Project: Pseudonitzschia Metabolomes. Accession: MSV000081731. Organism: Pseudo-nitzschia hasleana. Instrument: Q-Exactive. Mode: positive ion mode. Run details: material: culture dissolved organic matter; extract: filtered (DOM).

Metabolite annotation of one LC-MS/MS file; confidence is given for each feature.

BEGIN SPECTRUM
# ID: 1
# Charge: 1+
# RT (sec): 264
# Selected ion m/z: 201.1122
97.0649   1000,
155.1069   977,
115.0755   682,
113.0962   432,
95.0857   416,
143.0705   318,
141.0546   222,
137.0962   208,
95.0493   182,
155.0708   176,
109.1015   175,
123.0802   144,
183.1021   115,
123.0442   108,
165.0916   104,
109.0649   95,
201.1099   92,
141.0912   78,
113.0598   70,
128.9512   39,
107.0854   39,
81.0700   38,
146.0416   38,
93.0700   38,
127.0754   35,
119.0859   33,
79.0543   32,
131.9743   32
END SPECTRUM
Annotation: Composition C10H17O4+; not identified further. Possibly formed in the source.
Peak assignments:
  183.1021 C10H15O3+ (H2O lost)
  165.0916 C10H13O2+ (2 H2O lost)
  155.1069 C9H15O2+ (CH2O2 lost)
  155.0708 C8H11O3+ (C2H6O lost)
  143.0705 C7H11O3+ (C3H6O lost)
  141.0912 C8H13O2+ (C2H4O2 lost)
  141.0546 C7H9O3+ (C3H8O lost)
  137.0962 C9H13O+ (CH2O2 + H2O lost)
  123.0802 C8H11O+ (C2H6O3 lost)
  123.0442 C7H7O2+ (C3H10O2 lost)
  115.0755 C6H11O2+ (C4H6O2 lost)
  113.0962 C7H13O+ (C3H4O3 lost)
  113.0598 C6H9O2+ (C4H8O2 lost)
  109.1015 C8H13+ (C2H4O4 lost)
  109.0649 C7H9O+ (C3H8O3 lost)
  97.0649 C6H9O+
  95.0857 C7H11+
  95.0493 C6H7O+

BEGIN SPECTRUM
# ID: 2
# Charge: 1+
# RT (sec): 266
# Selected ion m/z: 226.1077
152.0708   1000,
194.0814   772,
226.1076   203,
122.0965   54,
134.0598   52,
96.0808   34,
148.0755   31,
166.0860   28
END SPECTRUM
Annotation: Likely formula C11H15NO4 ([M+H]+, ion C11H16NO4+).
Peak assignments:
  226.1076 C11H16NO4+ precursor
  194.0814 C10H12NO3+ (CH4O lost)
  152.0708 C8H10NO2+ (C3H6O2 lost)
  134.0598 C8H8NO+ (C3H8O3 lost)
  122.0965 C8H12N+

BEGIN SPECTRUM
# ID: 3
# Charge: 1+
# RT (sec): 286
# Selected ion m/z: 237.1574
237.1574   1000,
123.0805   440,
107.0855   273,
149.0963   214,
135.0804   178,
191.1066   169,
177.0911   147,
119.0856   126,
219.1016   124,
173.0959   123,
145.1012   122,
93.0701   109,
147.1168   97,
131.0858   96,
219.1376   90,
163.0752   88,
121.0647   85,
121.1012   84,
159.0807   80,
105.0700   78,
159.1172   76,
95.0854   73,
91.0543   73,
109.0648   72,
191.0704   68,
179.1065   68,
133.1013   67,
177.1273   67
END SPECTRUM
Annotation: Likely formula C11H22N2O2 ([M+Na]+, ion C11H22N2NaO2+). Another ion of the same compound would help confirm this.
Peak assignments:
  237.1574 C11H22N2NaO2+ precursor
  149.0963 C10H13O+ (CH9N2NaO lost)
  147.1168 C11H15+ (H7N2NaO2 lost)
  145.1012 C11H13+ (H9N2NaO2 lost)
  135.0804 C9H11O+
  133.1013 C10H13+
  131.0858 C10H11+
  123.0805 C8H11O+
  121.1012 C9H13+
  121.0647 C8H9O+
  119.0856 C9H11+
  109.0648 C7H9O+
  107.0855 C8H11+
  105.0700 C8H9+
  95.0854 C7H11+
  93.0701 C7H9+
  91.0543 C7H7+

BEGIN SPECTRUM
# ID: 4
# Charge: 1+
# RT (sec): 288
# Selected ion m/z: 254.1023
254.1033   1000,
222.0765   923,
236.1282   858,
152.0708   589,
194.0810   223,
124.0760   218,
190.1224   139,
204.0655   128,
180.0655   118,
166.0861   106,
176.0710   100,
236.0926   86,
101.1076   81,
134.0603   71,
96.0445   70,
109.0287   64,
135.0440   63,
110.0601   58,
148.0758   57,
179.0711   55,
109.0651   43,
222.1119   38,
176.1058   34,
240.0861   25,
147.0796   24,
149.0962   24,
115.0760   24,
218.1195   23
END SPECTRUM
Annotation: Composition C12H16NO5+; not identified further.
Peak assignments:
  254.1033 C12H16NO5+ precursor
  236.0926 C12H14NO4+ (H2O lost)
  222.0765 C11H12NO4+ (CH4O lost)
  204.0655 C11H10NO3+ (CH6O2 lost)
  194.0810 C10H12NO3+ (C2H4O2 lost)
  180.0655 C9H10NO3+ (C3H6O2 lost)
  179.0711 C10H11O3+ (C2H5NO2 lost)
  176.0710 C10H10NO2+ (C2H6O3 lost)
  166.0861 C9H12NO2+ (C3H4O3 lost)
  152.0708 C8H10NO2+
  148.0758 C9H10NO+
  135.0440 C8H7O2+
  134.0603 C8H8NO+
  124.0760 C7H10NO+
  110.0601 C6H8NO+
  109.0651 C7H9O+
  109.0287 C6H5O2+
  96.0445 C5H6NO+

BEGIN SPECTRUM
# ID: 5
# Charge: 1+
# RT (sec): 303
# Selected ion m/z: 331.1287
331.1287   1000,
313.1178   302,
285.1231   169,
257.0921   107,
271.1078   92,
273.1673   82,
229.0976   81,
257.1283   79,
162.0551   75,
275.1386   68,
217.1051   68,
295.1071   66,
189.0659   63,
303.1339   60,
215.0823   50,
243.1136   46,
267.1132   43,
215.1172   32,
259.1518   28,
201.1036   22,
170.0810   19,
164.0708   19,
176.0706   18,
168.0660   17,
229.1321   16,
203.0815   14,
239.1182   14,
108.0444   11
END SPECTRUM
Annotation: Composition C17H19N2O5+; not identified further.
Peak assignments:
  331.1287 C17H19N2O5+ precursor
  313.1178 C17H17N2O4+ (H2O lost)
  303.1339 C16H19N2O4+ (CO lost)
  295.1071 C17H15N2O3+ (2 H2O lost)
  285.1231 C16H17N2O3+ (CH2O2 lost)
  275.1386 C15H19N2O3+ (C2O2 lost)
  271.1078 C15H15N2O3+ (C2H4O2 lost)
  267.1132 C16H15N2O2+ (CH2O2 + H2O lost)
  257.1283 C15H17N2O2+ (C2H2O3 lost)
  257.0921 C14H13N2O3+ (C3H6O2 lost)
  243.1136 C14H15N2O2+ (C3H4O3 lost)
  239.1182 C15H15N2O+ (C2H4O4 lost)
  229.0976 C13H13N2O2+
  215.1172 C13H15N2O+
  215.0823 C12H11N2O2+
  203.0815 C11H11N2O2+
  189.0659 C10H9N2O2+
  176.0706 C10H10NO2+
  170.0810 C8H12NO3+
  168.0660 C8H10NO3+
  164.0708 C9H10NO2+
  162.0551 C9H8NO2+

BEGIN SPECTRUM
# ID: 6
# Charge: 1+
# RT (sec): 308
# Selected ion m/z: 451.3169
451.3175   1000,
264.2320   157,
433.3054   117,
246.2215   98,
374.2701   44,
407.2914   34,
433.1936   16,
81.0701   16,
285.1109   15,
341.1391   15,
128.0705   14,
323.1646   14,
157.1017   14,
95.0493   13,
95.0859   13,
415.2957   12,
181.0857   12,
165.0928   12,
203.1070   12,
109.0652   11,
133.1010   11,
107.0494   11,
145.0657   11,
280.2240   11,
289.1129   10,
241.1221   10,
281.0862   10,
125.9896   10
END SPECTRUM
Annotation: Composition C25H43N2O5+; not identified further.
Peak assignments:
  451.3175 C25H43N2O5+ precursor
  433.3054 C25H41N2O4+ (H2O lost)
  415.2957 C25H39N2O3+ (2 H2O lost)
  407.2914 C23H39N2O4+ (C2H4O lost)
  374.2701 C23H36NO3+ (C2H7NO2 lost)
  264.2320 C17H30NO+
  246.2215 C17H28N+
  241.1221 C16H17O2+
  203.1070 C13H15O2+
  181.0857 C10H13O3+
  157.1017 C12H13+
  145.0657 C10H9O+
  133.1010 C10H13+
  128.0705 C6H10NO2+
  109.0652 C7H9O+
  107.0494 C7H7O+
  95.0859 C7H11+
  95.0493 C6H7O+
  81.0701 C6H9+

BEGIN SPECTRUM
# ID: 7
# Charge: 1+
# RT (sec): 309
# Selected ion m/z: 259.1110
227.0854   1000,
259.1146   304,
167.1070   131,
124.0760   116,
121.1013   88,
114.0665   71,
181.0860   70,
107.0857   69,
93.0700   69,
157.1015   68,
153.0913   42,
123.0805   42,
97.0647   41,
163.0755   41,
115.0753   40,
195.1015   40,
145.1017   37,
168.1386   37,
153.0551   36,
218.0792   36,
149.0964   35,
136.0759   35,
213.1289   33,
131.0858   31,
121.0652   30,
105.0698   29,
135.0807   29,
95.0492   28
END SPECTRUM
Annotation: Likely formula C11H18N2O3S ([M+H]+, ion C11H19N2O3S+).
Peak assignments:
  227.0854 C10H15N2O2S+ (CH4O lost)
  181.0860 C10H13O3+ (CH6N2S lost)
  167.1070 C10H15O2+ (CH4N2OS lost)
  163.0755 C10H11O2+ (CH8N2OS lost)
  153.0913 C9H13O2+
  124.0760 C7H10NO+
  123.0805 C8H11O+
  121.1013 C9H13+
  107.0857 C8H11+
  97.0647 C6H9O+
  93.0700 C7H9+
Chance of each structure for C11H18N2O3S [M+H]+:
  COC(=O)CCCCC1SCC2NC(=O)NC21 (18%)
  none of these (82%)

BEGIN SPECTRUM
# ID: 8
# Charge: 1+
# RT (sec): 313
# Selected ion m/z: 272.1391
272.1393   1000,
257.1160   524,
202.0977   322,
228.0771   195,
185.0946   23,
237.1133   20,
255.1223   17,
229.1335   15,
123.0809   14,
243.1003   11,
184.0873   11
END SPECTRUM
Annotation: Ion C15H18N3O2+; neutral C15H17N3O2, RDBE 9; structure open.
Peak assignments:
  272.1393 C15H18N3O2+ precursor
  257.1160 C14H15N3O2+•
  228.0771 C12H10N3O2+ (C3H8 lost)
  202.0977 C11H12N3O+ (C4H6O lost)

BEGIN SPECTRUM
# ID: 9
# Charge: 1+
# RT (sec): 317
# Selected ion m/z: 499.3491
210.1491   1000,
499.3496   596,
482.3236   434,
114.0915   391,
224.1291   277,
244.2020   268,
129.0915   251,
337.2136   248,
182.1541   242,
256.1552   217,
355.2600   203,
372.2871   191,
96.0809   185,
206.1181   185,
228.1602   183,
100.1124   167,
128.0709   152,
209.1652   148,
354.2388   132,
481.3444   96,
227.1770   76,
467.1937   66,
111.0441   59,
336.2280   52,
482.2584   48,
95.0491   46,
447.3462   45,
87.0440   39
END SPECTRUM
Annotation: Likely formula C25H46N4O6 ([M+H]+, ion C25H47N4O6+).
Peak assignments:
  499.3496 C25H47N4O6+ precursor
  482.3236 C25H44N3O6+ (NH3 lost)
  355.2600 C19H35N2O4+
  354.2388 C18H32N3O4+
  337.2136 C18H29N2O4+
  336.2280 C18H30N3O3+
  256.1552 C13H22NO4+
  244.2020 C12H26N3O2+
  228.1602 C12H22NO3+
  224.1291 C12H18NO3+
  210.1491 C12H20NO2+
  209.1652 C12H21N2O+
  206.1181 C12H16NO2+
  182.1541 C11H20NO+
  129.0915 C7H13O2+
  128.0709 C6H10NO2+
  114.0915 C6H12NO+
  111.0441 C6H7O2+
  100.1124 C6H14N+
  96.0809 C6H10N+
  95.0491 C6H7O+

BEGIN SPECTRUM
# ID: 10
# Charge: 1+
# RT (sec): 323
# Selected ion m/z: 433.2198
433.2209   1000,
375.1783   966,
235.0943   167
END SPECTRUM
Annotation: Composition C22H34NaO7+; not identified further.
Peak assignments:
  433.2209 C22H34NaO7+ precursor
  375.1783 C19H28NaO6+ (C3H6O lost)
  235.0943 C11H16NaO4+

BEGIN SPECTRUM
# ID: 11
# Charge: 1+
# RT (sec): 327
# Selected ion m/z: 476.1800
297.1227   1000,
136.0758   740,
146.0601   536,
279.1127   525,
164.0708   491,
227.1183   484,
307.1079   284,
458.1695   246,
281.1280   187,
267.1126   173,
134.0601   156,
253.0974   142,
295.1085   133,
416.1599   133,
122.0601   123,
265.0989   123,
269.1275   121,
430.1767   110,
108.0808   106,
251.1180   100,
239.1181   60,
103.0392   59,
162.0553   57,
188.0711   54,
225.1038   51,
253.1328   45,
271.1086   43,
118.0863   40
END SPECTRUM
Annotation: Composition C26H26N3O6+; not identified further.
Peak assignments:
  430.1767 C25H24N3O4+ (CH2O2 lost)
  416.1599 C24H22N3O4+ (C2H4O2 lost)
  307.1079 C18H15N2O3+
  297.1227 C17H17N2O3+
  295.1085 C17H15N2O3+
  281.1280 C17H17N2O2+
  279.1127 C17H15N2O2+
  271.1086 C15H15N2O3+
  267.1126 C16H15N2O2+
  253.1328 C16H17N2O+
  253.0974 C15H13N2O2+
  251.1180 C16H15N2O+
  239.1181 C15H15N2O+
  227.1183 C14H15N2O+
  188.0711 C11H10NO2+
  164.0708 C9H10NO2+
  162.0553 C9H8NO2+
  146.0601 C9H8NO+
  136.0758 C8H10NO+
  134.0601 C8H8NO+
  122.0601 C7H8NO+
  108.0808 C7H10N+
  103.0392 C4H7O3+

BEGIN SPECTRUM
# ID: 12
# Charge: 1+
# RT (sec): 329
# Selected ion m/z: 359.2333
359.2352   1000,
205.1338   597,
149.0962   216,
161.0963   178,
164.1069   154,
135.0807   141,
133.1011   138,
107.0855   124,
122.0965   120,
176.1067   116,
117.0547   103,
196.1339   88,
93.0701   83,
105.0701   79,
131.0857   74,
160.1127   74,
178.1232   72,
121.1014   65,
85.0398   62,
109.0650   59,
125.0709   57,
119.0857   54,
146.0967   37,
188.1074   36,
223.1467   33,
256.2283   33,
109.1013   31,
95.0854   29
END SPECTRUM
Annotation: Likely formula C21H30N2O3 ([M+H]+, ion C21H31N2O3+).
Peak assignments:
  359.2352 C21H31N2O3+ precursor
  205.1338 C12H17N2O+
  196.1339 C11H18NO2+
  188.1074 C12H14NO+
  178.1232 C11H16NO+
  176.1067 C11H14NO+
  164.1069 C10H14NO+
  161.0963 C11H13O+
  160.1127 C11H14N+
  149.0962 C10H13O+
  146.0967 C10H12N+
  135.0807 C9H11O+
  133.1011 C10H13+
  131.0857 C10H11+
  125.0709 C6H9N2O+
  122.0965 C8H12N+
  121.1014 C9H13+
  119.0857 C9H11+
  117.0547 C5H9O3+
  109.1013 C8H13+
  109.0650 C7H9O+
  107.0855 C8H11+
  105.0701 C8H9+
  95.0854 C7H11+
  93.0701 C7H9+
  85.0398 C3H5N2O+

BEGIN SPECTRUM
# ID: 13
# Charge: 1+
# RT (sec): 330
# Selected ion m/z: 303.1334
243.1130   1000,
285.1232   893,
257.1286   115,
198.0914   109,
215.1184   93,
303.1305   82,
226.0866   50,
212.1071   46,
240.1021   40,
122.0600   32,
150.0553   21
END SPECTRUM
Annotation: Likely formula C16H18N2O4 ([M+H]+, ion C16H19N2O4+).
Peak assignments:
  285.1232 C16H17N2O3+ (H2O lost)
  257.1286 C15H17N2O2+ (CH2O2 lost)
  243.1130 C14H15N2O2+ (C2H4O2 lost)
  240.1021 C15H14NO2+ (CH5NO2 lost)
  226.0866 C14H12NO2+ (C2H7NO2 lost)
  215.1184 C13H15N2O+ (C3H4O3 lost)
  212.1071 C14H14NO+ (C2H5NO3 lost)
  198.0914 C13H12NO+
Chance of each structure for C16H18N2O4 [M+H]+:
  C=CC1=C(C)C(=CC2=C(C)C(CCC(=O)O)C(=O)N2)NC1=O (38%)
  C=CC1=C(C)C(=O)NC1=CC1=C(C)C(CCC(=O)O)C(=O)N1 (35%)
  none of these (27%)

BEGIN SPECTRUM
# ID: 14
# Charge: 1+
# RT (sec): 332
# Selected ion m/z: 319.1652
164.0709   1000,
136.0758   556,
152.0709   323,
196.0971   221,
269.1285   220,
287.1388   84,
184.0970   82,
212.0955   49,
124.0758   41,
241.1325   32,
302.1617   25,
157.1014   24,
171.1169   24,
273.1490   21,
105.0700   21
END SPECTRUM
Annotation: Likely formula C17H22N2O4 ([M+H]+, ion C17H23N2O4+).
Peak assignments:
  287.1388 C16H19N2O3+ (CH4O lost)
  269.1285 C16H17N2O2+ (CH6O2 lost)
  196.0971 C10H14NO3+
  184.0970 C9H14NO3+
  164.0709 C9H10NO2+
  152.0709 C8H10NO2+
  136.0758 C8H10NO+
  124.0758 C7H10NO+

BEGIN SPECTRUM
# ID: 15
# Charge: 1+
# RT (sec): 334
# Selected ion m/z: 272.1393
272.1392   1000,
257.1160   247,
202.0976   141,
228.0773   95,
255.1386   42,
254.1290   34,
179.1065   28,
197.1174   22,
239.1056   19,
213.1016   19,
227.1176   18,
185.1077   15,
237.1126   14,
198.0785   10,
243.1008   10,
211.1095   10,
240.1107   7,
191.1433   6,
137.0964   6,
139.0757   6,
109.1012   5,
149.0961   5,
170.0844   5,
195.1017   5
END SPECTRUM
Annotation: Best ion formula, uncertain: C15H18N3O2+.
Peak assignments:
  272.1392 C15H18N3O2+ precursor
  257.1160 C14H15N3O2+•
  254.1290 C15H16N3O+ (H2O lost)
  228.0773 C12H10N3O2+ (C3H8 lost)
  227.1176 C14H15N2O+ (CH3NO lost)
  213.1016 C13H13N2O+ (C2H5NO lost)
  202.0976 C11H12N3O+ (C4H6O lost)
  185.1077 C12H13N2+ (C3H5NO2 lost)
  179.1065 C11H15O2+ (C4H3N3 lost)

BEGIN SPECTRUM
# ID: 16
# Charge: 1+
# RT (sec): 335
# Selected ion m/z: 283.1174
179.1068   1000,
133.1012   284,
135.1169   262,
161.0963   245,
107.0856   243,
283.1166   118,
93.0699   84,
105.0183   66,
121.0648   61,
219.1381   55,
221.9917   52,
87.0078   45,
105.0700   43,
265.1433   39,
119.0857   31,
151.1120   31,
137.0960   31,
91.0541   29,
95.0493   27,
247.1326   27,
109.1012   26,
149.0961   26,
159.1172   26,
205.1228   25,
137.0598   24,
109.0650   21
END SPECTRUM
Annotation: Likely formula C14H18O6 ([M+H]+, ion C14H19O6+).
Peak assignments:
  283.1166 C14H19O6+ precursor
  179.1068 C11H15O2+
  161.0963 C11H13O+
  135.1169 C10H15+
  133.1012 C10H13+
  121.0648 C8H9O+
  107.0856 C8H11+
  105.0700 C8H9+
  105.0183 C3H5O4+
  93.0699 C7H9+
  87.0078 C3H3O3+

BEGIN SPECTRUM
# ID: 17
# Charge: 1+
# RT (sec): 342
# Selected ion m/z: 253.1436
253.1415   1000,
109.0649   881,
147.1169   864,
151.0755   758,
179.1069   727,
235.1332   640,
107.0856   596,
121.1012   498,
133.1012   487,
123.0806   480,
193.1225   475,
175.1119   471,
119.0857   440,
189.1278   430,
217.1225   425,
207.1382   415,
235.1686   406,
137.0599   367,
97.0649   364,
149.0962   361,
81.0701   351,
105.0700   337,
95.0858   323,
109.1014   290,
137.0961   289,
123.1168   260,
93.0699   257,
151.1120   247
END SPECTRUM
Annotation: No confident match or formula.

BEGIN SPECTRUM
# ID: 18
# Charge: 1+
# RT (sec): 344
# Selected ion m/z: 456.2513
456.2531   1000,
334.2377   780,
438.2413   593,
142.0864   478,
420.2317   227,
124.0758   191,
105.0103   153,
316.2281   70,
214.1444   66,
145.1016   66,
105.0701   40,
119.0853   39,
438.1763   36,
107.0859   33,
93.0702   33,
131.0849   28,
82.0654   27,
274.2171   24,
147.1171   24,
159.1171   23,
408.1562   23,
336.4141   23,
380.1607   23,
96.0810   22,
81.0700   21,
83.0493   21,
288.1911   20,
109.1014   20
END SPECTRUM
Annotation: Ion C23H39NO6P+; neutral C23H38NO6P, RDBE 6; structure open.
Peak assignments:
  456.2531 C23H39NO6P+ precursor
  438.2413 C23H37NO5P+ (H2O lost)
  420.2317 C23H35NO4P+ (2 H2O lost)
  334.2377 C20H32NO3+
  316.2281 C20H30NO2+
  214.1444 C11H20NO3+
  145.1016 C11H13+
  142.0864 C7H12NO2+
  124.0758 C7H10NO+
  119.0853 C9H11+
  107.0859 C8H11+
  105.0701 C8H9+
  93.0702 C7H9+

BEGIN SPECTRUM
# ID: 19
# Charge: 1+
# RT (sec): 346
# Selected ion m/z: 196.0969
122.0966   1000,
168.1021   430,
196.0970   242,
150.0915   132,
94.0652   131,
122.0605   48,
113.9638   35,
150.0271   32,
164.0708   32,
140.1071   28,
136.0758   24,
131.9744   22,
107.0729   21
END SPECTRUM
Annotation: Likely formula C10H13NO3 ([M+H]+, ion C10H14NO3+).
Peak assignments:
  196.0970 C10H14NO3+ precursor
  168.1021 C9H14NO2+ (CO lost)
  150.0915 C9H12NO+ (CH2O2 lost)
  122.0966 C8H12N+ (C2H2O3 lost)
  122.0605 C7H8NO+ (C3H6O2 lost)
  94.0652 C6H8N+

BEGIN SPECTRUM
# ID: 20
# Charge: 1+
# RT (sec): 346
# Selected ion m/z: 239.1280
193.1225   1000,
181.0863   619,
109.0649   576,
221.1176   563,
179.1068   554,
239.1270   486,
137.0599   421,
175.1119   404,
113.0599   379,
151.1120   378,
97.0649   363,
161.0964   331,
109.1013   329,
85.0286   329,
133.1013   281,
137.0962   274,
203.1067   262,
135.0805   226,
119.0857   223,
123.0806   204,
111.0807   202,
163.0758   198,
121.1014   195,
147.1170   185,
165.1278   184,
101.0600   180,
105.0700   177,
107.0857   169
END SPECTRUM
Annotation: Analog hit: artemisinin | CC1CCC2C(C)C(=O)OC3OC4(C)CCC1C32OO4 | [M+H-H2O]+ | delta -26.0157 | -C2H2. Ion formula C13H19O4+. The scaffold is a hypothesis.
Peak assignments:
  239.1270 C13H19O4+ precursor
  221.1176 C13H17O3+ (H2O lost)
  203.1067 C13H15O2+ (2 H2O lost)
  193.1225 C12H17O2+ (CH2O2 lost)
  181.0863 C10H13O3+ (C3H6O lost)
  179.1068 C11H15O2+ (C2H4O2 lost)
  175.1119 C12H15O+ (CH2O2 + H2O lost)
  165.1278 C11H17O+ (C2H2O3 lost)
  163.0758 C10H11O2+ (C3H8O2 lost)
  161.0964 C11H13O+ (C2H6O3 lost)
  151.1120 C10H15O+ (C3H4O3 lost)
  147.1170 C11H15+ (C2H4O4 lost)
  137.0962 C9H13O+
  135.0805 C9H11O+
  133.1013 C10H13+
  123.0806 C8H11O+
  121.1014 C9H13+
  119.0857 C9H11+
  109.0649 C7H9O+
  107.0857 C8H11+
  105.0700 C8H9+
  97.0649 C6H9O+

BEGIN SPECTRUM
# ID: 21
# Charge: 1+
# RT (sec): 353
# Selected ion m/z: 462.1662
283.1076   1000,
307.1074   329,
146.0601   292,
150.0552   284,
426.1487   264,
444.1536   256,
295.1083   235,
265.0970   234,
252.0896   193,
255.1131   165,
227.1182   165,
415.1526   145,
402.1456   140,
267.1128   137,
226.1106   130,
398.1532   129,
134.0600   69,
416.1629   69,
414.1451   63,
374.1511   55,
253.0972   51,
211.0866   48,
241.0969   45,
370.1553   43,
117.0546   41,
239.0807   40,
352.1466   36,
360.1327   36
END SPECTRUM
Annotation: Likely formula C25H23N3O6 ([M+H]+, ion C25H24N3O6+).
Peak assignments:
  415.1526 C24H21N3O4+•
  414.1451 C24H20N3O4+ (CH4O2 lost)
  402.1456 C23H20N3O4+ (C2H4O2 lost)
  374.1511 C22H20N3O3+ (C3H4O3 lost)
  370.1553 C23H20N3O2+ (C2H4O4 lost)
  307.1074 C18H15N2O3+
  295.1083 C17H15N2O3+
  283.1076 C16H15N2O3+
  267.1128 C16H15N2O2+
  265.0970 C16H13N2O2+
  255.1131 C15H15N2O2+
  253.0972 C15H13N2O2+
  252.0896 C15H12N2O2+•
  241.0969 C14H13N2O2+
  227.1182 C14H15N2O+
  226.1106 C14H14N2O+•
  211.0866 C13H11N2O+
  150.0552 C8H8NO2+
  146.0601 C9H8NO+
  134.0600 C8H8NO+
  117.0546 C5H9O3+

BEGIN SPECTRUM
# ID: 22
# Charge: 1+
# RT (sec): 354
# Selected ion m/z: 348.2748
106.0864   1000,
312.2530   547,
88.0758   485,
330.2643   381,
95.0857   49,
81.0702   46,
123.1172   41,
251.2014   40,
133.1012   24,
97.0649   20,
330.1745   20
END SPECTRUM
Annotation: Likely formula C18H37NO5 ([M+H]+, ion C18H38NO5+).
Peak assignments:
  330.2643 C18H36NO4+ (H2O lost)
  312.2530 C18H34NO3+ (2 H2O lost)
  251.2014 C16H27O2+ (C2H11NO3 lost)
  123.1172 C9H15+
  106.0864 C4H12NO2+
  95.0857 C7H11+
  88.0758 C4H10NO+
  81.0702 C6H9+
